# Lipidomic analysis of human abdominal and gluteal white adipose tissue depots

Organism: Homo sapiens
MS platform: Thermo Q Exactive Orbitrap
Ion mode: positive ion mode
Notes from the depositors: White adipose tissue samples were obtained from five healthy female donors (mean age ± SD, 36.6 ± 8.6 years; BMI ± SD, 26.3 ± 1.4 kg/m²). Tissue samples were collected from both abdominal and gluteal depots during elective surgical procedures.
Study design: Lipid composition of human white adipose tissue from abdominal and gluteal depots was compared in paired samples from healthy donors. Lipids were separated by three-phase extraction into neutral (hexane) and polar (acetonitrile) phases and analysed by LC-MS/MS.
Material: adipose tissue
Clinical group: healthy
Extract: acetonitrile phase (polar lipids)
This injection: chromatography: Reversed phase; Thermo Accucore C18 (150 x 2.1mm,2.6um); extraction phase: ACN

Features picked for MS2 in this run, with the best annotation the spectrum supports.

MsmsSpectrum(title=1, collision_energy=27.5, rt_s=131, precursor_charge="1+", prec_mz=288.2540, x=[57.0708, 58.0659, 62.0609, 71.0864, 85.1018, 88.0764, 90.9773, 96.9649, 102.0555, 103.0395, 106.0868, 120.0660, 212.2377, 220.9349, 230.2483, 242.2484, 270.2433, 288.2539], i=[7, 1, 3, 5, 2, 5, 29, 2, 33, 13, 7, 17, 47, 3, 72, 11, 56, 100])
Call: Ion C16H34NO3+, likely [M+H]+ of C16H33NO3; structure open. Confidence 0.97.

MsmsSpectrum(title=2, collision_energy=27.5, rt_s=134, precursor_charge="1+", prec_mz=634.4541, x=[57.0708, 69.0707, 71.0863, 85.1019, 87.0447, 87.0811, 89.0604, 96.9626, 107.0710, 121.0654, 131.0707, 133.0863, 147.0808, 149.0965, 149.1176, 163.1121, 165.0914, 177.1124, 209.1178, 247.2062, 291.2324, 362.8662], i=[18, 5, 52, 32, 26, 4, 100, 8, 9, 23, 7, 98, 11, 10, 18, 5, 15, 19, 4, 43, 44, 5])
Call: Neutral formula C33H60O10 ([M+NH4]+); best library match Nonoxynol-9, SMILES CCCCCCCCCc1ccc(OCCOCCOCCOCCOCCOCCOCCOCCOCCO)cc1.

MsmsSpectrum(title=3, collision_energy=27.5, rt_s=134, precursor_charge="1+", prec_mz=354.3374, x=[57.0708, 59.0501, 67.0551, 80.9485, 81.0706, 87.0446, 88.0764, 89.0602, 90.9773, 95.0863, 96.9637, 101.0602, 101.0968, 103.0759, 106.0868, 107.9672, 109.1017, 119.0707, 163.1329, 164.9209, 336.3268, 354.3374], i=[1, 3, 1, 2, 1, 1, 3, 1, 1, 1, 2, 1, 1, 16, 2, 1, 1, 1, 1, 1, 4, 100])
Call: The ion is C22H44NO2+. Confidence 0.95.

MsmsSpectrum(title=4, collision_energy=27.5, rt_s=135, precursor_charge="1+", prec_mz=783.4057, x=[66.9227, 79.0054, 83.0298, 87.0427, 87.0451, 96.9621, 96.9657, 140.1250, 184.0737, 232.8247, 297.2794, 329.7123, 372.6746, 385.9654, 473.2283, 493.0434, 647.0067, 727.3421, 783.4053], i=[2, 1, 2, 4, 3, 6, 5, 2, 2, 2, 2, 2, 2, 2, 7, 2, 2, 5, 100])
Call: No confident match or formula.

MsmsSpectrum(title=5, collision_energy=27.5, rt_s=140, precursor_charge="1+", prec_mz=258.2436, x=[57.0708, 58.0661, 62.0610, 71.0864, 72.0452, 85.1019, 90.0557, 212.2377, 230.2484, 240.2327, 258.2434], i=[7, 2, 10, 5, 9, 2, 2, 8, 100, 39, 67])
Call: Ion C15H32NO2+, likely [M+H]+ of C15H31NO2; structure open. Confidence 0.93.
Structure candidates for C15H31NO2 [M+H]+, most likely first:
- CCCCCCCCCCCCN(C=O)CCO (in silico) (0.20)
- something else (0.80)

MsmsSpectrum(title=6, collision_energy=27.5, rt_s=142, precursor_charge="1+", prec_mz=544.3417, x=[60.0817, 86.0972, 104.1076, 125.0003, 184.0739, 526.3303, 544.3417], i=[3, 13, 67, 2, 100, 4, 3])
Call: Lipid: LPC 20:4 (C28H50NO7P, [M+H]+).

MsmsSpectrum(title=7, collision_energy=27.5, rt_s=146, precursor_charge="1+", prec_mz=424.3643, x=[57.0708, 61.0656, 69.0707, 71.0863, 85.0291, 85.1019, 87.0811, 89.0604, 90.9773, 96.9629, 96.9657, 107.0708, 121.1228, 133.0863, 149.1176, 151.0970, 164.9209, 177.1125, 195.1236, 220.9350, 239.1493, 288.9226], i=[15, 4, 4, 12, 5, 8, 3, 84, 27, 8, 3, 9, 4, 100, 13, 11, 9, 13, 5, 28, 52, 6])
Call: [M+NH4]+ of C22H46O6: Laureth-5, CCCCCCCCCCCCOCCOCCOCCOCCOCCO, or an isomer much like it. Confidence 0.92.
Structure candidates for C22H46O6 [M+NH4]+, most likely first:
- Laureth-5, CCCCCCCCCCCCOCCOCCOCCOCCOCCO (0.31)
- CCCCCCCCCCC(C)OCCOCCOCCOCCOCCO (0.11)
- something else (0.58)

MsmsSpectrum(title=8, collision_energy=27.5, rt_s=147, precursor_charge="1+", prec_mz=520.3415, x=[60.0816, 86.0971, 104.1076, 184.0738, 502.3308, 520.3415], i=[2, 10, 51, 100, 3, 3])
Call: lysophosphatidylcholine; LPC 18:2; C26H50NO7P; [M+H]+.

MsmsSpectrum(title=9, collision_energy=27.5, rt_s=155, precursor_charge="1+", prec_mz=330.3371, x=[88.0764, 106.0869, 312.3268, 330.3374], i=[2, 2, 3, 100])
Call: The ion is C20H44NO2+. Confidence 1.00.

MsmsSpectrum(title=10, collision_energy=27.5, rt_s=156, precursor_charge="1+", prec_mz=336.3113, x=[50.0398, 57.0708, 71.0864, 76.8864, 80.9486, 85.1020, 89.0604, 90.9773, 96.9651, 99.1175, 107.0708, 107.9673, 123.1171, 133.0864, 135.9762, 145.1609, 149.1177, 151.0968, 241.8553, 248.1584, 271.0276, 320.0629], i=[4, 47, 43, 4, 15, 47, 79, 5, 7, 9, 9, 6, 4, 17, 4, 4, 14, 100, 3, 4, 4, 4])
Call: [M+NH4]+ of C18H38O4: Triethylene Glycol Monododecyl Ether, CCCCCCCCCCCCOCCOCCOCCO, or an isomer much like it. Confidence 0.94.
Structure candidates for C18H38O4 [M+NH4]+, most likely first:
- Triethylene Glycol Monododecyl Ether, CCCCCCCCCCCCOCCOCCOCCO (0.38)
- 2-[2-[2-(10-methylundecoxy)ethoxy]ethoxy]ethanol, CC(C)CCCCCCCCCOCCOCCOCCO (0.03)
- something else (0.59)

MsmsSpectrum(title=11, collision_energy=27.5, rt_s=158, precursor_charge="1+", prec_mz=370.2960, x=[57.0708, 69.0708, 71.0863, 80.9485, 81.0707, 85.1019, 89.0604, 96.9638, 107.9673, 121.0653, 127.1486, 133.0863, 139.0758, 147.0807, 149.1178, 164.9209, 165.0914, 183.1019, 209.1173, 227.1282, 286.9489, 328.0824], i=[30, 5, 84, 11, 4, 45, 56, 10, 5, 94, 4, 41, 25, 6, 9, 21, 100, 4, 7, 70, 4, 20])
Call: Ion C21H40NO4+, likely [M+NH4]+ of C21H36O4; structure open. Confidence 0.98.
Structure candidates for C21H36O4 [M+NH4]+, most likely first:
- CCCCCCC(C)(C)c1ccc(OCCOCCOCCO)cc1 (0.30)
- something else (0.70)

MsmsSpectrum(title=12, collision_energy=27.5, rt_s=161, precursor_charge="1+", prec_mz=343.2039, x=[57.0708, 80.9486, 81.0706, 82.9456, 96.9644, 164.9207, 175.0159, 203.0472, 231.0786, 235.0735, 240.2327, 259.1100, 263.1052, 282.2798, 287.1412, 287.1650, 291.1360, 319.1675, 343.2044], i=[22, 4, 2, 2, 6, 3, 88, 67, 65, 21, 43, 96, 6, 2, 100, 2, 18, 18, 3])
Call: Ion C18H32O4P+, likely [M+H]+ of C18H31O4P; structure open. Confidence 0.97.
Structure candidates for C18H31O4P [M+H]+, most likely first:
- (2,4-ditert-butylphenyl) diethyl phosphate, CCOP(=O)(OCC)Oc1ccc(C(C)(C)C)cc1C(C)(C)C (0.33)
- 2,6-ditert-butyl-4-diethoxyphosphorylphenol, CCOP(=O)(OCC)c1cc(C(C)(C)C)c(O)c(C(C)(C)C)c1 (0.13)
- something else (0.54)
